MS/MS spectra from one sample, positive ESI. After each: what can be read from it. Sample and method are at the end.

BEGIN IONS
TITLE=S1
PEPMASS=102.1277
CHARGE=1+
56.050 2
58.065 10 C3H8N+ loss of C3H8
59.061 1
59.073 1
60.045 1
72.081 4 C4H10N+ loss of C2H6
74.096 21 C4H12N+ loss of C2H4
85.028 1
102.128 100 C6H16N+ precursor
END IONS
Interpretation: Likely formula C6H15N ([M+H]+, ion C6H16N+). Likely class: Organonitrogen compounds. Confidence 0.92. It comes off at 3.9 min.
Chance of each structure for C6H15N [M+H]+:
  Triethylamine, CCN(CC)CC, p=0.45
  other, p=0.55

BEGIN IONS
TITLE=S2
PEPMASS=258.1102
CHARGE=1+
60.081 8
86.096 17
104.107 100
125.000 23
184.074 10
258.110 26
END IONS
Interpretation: No confident match or formula. It comes off at 0.8 min.

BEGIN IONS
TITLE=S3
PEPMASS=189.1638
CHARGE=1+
55.055 12 C4H7+
67.054 13 C5H7+
79.054 13 C6H7+
81.070 9 C6H9+
91.054 80 C7H7+ loss of C7H14
93.070 10 C7H9+ loss of C7H12
95.086 11 C7H11+ loss of C7H10
105.070 70 C8H9+ loss of C6H12
107.086 7 C8H11+ loss of C6H10
117.070 7 C9H9+ loss of C5H12
119.086 100 C9H11+ loss of C5H10
133.101 50 C10H13+ loss of C4H8
147.117 11 C11H15+ loss of C3H6
189.164 77 C14H21+ precursor
END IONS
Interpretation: Composition C14H21+; not identified further. Confidence 1.00. It comes off at 2.6 min.

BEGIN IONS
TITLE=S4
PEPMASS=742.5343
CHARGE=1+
57.070 11 C4H9+
60.081 6 C3H10N+
71.073 7
71.086 5 C5H11+
81.070 5 C6H9+
86.096 49 C5H12N+
95.086 6 C7H11+
98.984 4
125.000 23
146.982 28 C2H5NaO4P+
184.073 100
559.470 7
683.461 5 C36H69NaO8P+ loss of C3H9N
742.539 4 C39H78NNaO8P+ precursor
END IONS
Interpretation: Composition C39H78NNaO8P+; not identified further. Likely class: Glycerophospholipids. This ion alone may not settle the call. Confidence 0.96. It comes off at 3.5 min.

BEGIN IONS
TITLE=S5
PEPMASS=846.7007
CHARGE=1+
60.045 92 C2H6NO+
67.054 17 C5H7+
69.070 15 C5H9+
81.070 17 C6H9+
86.060 20 C4H8NO+
95.085 18 C7H11+
264.269 39 C18H34N+
282.279 58 C18H36NO+
292.301 11 C20H38N+
300.289 14 C18H38NO2+
310.310 18 C20H40NO+
648.628 15 C42H82NO3+
666.639 100 C42H84NO4+
684.650 34 C42H86NO5+
END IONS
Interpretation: [M+H]+ of HexCer 42:0;O4, C48H95NO10. Confidence 0.94. It comes off at 4.6 min.

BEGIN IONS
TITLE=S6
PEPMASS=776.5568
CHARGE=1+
55.055 37 C4H7+
67.054 96 C5H7+
69.070 41 C5H9+
79.054 84 C6H7+
81.070 100 C6H9+
91.054 96 C7H7+
93.070 77 C7H9+
95.085 74 C7H11+
105.070 56 C8H9+
119.085 41 C9H11+
184.074 59 C5H15NO4P+
361.274 46 C23H37O3+
385.274 79 C25H37O3+
387.289 72 C25H39O3+
END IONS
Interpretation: Composition C45H79NO7P+; not identified further. Likely class: Glycerophospholipids. Confidence 0.95. It comes off at 4.7 min.

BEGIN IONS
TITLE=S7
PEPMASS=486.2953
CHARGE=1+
120.966 5
145.998 5 C2H6NNaO3P+
176.992 16 C3H7NaO5P+
425.242 9 C21H39NaO5P+ loss of C2H7NO
443.253 100 C21H41NaO6P+ loss of C2H5N
486.297 38 C23H46NNaO6P+ precursor
END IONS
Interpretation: [M+Na]+ of LPE O-18:2, C23H46NO6P. Confidence 0.90. It comes off at 3.0 min.

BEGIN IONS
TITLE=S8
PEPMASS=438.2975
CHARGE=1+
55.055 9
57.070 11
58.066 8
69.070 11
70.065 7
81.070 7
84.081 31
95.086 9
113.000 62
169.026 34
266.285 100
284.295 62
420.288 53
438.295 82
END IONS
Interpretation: Unknown. It comes off at 3.7 min.

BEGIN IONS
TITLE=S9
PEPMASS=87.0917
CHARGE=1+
59.061 10 C2H7N2+ loss of C2H4
70.065 59 C4H8N+ loss of NH3
87.092 100 C4H11N2+ precursor
END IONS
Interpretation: Likely formula C4H10N2 ([M+H]+, ion C4H11N2+). Confidence 0.96. It comes off at 3.4 min.
Chance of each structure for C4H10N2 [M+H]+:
  Piperazine, C1CNCCN1, p=0.40
  pyrrolidin-3-amine, NC1CCNC1, p=0.04
  other, p=0.56

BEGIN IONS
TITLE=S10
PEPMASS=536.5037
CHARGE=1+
55.055 4
56.050 5 C3H6N+
67.054 5 C5H7+
79.054 4
81.070 7 C6H9+
82.065 21 C5H8N+
93.070 4
95.086 5 C7H11+
96.081 5 C6H10N+
250.253 7 C17H32N+
262.253 100 C18H32N+
264.269 12 C18H34N+
280.264 9 C18H34NO+
518.493 13 C34H64NO2+ loss of H2O
END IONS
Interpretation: Composition C34H66NO3+; not identified further. Confidence 1.00. It comes off at 3.9 min.

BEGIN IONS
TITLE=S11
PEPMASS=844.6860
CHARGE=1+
60.045 81 C2H6NO+
67.054 19 C5H7+
69.070 13 C5H9+
81.070 21 C6H9+
82.065 11 C5H8N+
83.086 10 C6H11+
86.060 20 C4H8NO+
95.086 21 C7H11+
264.269 44 C18H34N+
282.279 75 C18H36NO+
300.290 17 C18H38NO2+
646.612 14 C42H80NO3+
664.623 100 C42H82NO4+
682.633 30 C42H84NO5+
END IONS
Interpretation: Likely formula C48H93NO10 ([M+H]+, ion C48H94NO10+). Confidence 0.98. It comes off at 4.3 min.

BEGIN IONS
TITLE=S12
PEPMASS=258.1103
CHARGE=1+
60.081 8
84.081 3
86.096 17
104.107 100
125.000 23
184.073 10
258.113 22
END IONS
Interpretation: No confident match or formula. It comes off at 0.4 min.

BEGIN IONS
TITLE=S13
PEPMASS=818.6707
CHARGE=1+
60.045 93 C2H6NO+
67.054 14 C5H7+
69.070 15 C5H9+
81.070 15 C6H9+
83.086 11 C6H11+
86.060 20 C4H8NO+
95.086 13 C7H11+
184.074 27 C9H12O4+•
264.269 41 C18H34N+
282.279 64 C18H36NO+
300.290 15 C18H38NO2+
620.598 15 C40H78NO3+
638.608 100 C40H80NO4+
656.619 36 C40H82NO5+
END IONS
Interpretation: Likely formula C46H91NO10 ([M+H]+, ion C46H92NO10+). Likely class: Sphingolipids. Confidence 0.96. It comes off at 4.3 min.

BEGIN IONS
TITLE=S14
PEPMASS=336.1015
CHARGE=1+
70.065 49 C4H8N+
72.081 24 C4H10N+
86.006 37 C3H4NS+
86.096 37 C5H12N+
100.022 23 C4H6NS+
120.081 29 C8H10N+
143.027 47 C5H7N2OS+
146.060 26 C9H8NO+
148.076 100 C9H10NO+
174.079 36 C10H10N2O+•
189.033 95
190.032 70 C10H8NOS+
203.049 23 C7H11N2O3S+
336.101 38 C15H18N3O4S+ precursor
END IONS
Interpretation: Likely formula C15H17N3O4S ([M+H]+, ion C15H18N3O4S+). Confidence 0.94. It comes off at 2.3 min.
Chance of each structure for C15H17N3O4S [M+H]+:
  O=C(O)CNC(=O)C1CSC(Cc2c[nH]c3ccc(O)cc23)N1 (in silico), p=0.23
  other, p=0.77

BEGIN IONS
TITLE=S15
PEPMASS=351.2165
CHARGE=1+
55.055 75 C4H7+ (*C=CCC)
67.054 45 C5H7+
69.070 42 C5H9+ (*CC=CCC)
81.070 31 C6H9+
83.049 59 C5H7O+
91.054 46 C7H7+
93.070 35 C7H9+
101.060 100 C5H9O2+
105.070 31 C8H9+
111.044 88 C6H7O2+
129.055 40 C6H9O3+
171.117 34 C13H15+
315.196 40 C20H27O3+ loss of 2 H2O
351.217 46 C20H31O5+ precursor
END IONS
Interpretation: Level 2: C20H30O5 | [M+H]+ | CCC=CCC(O)C=CC1C(O)CC2OC(=CCCCC(=O)O)CC21. It comes off at 2.6 min.

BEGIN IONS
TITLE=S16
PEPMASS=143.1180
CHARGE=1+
55.055 5 C4H7+ loss of C3H8N2O
69.034 11 C4H5O+ loss of C3H10N2
70.065 5 C4H8N+ loss of C3H7NO
72.081 9 C4H10N+ loss of C3H5NO
78.997 4
86.096 100 C5H12N+ loss of C2H3NO
97.008 7
97.029 11
98.060 6 C5H8NO+ loss of C2H7N
98.096 4 C6H12N+ loss of CH3NO
102.013 6
114.965 5
120.024 23
125.023 16
END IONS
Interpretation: Composition C7H15N2O+; not identified further. Confidence 0.97. It comes off at 2.2 min.

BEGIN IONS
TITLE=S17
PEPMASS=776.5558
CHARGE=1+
67.054 34 C5H7+
79.054 32 C6H7+
81.070 27 C6H9+
91.054 34 C7H7+
93.070 25 C7H9+
95.086 17 C7H11+
105.070 19 C8H9+
107.086 12 C8H11+
119.086 11 C9H11+
184.074 23 C5H15NO4P+
294.316 10 C20H40N+
385.274 100 C25H37O3+
387.291 12 C25H39O3+
392.293 32 C20H43NO4P+
END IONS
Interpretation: Composition C45H79NO7P+; not identified further. Likely class: Glycerophospholipids. Confidence 0.99. It comes off at 5.5 min.

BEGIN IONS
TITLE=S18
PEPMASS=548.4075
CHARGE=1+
55.055 23 C4H7+
67.054 20 C5H7+
69.070 21 C5H9+
84.081 26 C5H10N+
95.086 21 C7H11+
98.984 21 H4O4P+
104.107 23 C5H14NO+
184.073 23 C5H15NO4P+
207.998 23
376.394 100 C26H50N+
394.404 70 C26H52NO+
461.264 35
530.398 42 C29H57NO5P+ loss of H2O
548.406 87 C29H59NO6P+ precursor
END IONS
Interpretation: Ion formula probably C29H59NO6P+. Confidence 0.88. It comes off at 3.4 min.

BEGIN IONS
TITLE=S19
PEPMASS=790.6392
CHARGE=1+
55.055 17 C4H7+
57.070 16 C4H9+
60.045 96 C2H6NO+
67.054 16 C5H7+
69.070 20 C5H9+
81.070 15 C6H9+
86.060 15 C4H8NO+
95.086 17 C7H11+
184.073 23 C9H12O4+•
264.268 36 C18H34N+
282.279 67 C18H36NO+
300.289 16 C18H38NO2+
610.576 100 C38H76NO4+
628.587 32 C38H78NO5+
END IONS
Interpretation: Likely formula C44H87NO10 ([M+H]+, ion C44H88NO10+). Confidence 0.96. It comes off at 4.0 min.

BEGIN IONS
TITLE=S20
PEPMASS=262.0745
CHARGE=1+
58.995 6 C2H3S+
70.065 5 C4H8N+
84.044 12 C4H6NO+
86.006 6 C3H4NS+
98.060 5 C5H8NO+
102.037 4 C4H8NS+
128.053 4 C6H10NS+
130.032 5 C5H8NOS+
170.081 100 C8H12NO3+ loss of C2H4O2S
174.058 12 C7H12NO2S+ loss of C3H4O3
175.030 4
202.053 28 C8H12NO3S+ loss of C2H4O2
216.069 45 C9H14NO3S+ loss of CH2O2
262.074 26 C10H16NO5S+ precursor
END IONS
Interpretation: Ion formula probably C10H16NO5S+. Confidence 0.75. It comes off at 2.6 min.

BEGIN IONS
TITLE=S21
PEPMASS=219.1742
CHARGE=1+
69.033 2 C4H5O+
110.071 4
112.087 3
113.060 15
119.086 4 C9H11+
121.101 6 C9H13+ loss of C6H10O
133.101 5 C10H13+ loss of C5H10O
136.087 4
137.082 3
161.132 4 C12H17+ loss of C3H6O
177.114 3
178.109 3
203.143 28 C14H19O+ loss of CH4
219.175 100 C15H23O+ precursor
END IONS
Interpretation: Composition C15H23O+; not identified further. Likely class: Prenol lipids. Confidence 1.00. It comes off at 4.7 min.
Chance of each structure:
  3,5-Di-tert-butyl-4-hydroxybenzyl alcohol, CC(C)(C)c1cc(CO)cc(C(C)(C)C)c1O as [M+H-H2O]+, p=0.11
  alpha-Sinensal, C=CC(C)=CCC=C(C)CCC=C(C)C=O as [M+H]+, p=0.07
  other, p=0.82

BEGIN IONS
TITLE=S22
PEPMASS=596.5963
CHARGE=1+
55.055 7 C4H7+
57.070 21 C4H9+
60.045 39 C2H6NO+
67.054 27 C5H7+
69.070 10 C5H9+
70.065 6 C4H8N+
81.070 24 C6H9+
83.086 6 C6H11+
95.086 20 C7H11+
266.283 21
284.296 38 C18H38NO+
302.303 6
312.327 35 C20H42NO+
578.587 100 C38H76NO2+ loss of H2O
END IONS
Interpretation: Likely formula C38H77NO3 ([M+H]+, ion C38H78NO3+). Likely class: Sphingolipids. Confidence 0.96. It comes off at 4.9 min.

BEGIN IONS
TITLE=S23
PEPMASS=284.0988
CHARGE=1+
70.065 18 C4H8N+
84.044 71 C4H6NO+
84.081 10 C5H10N+
102.055 29 C4H8NO2+
110.071 19 C5H8N3+
130.050 39 C5H8NO3+
137.046 80 C5H5N4O+
148.061 100 C5H10NO4+
152.057 63 C5H6N5O+
159.028 32
166.002 14
177.026 11
184.013 13
195.036 15
END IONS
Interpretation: Level 4: C10H13N5O5 | [M+H]+. It comes off at 0.4 min.

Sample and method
Organism: Mus musculus
Mass spectrometer: Q Exactive
Method: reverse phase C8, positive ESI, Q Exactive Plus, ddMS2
Time: 89 days post infection
Setting: 5 cm from anus
Health: healthy
Treatment: uninfected control
Material: large intestine tissue
Study: Mice GIMap Large-Intestine Positive
MassIVE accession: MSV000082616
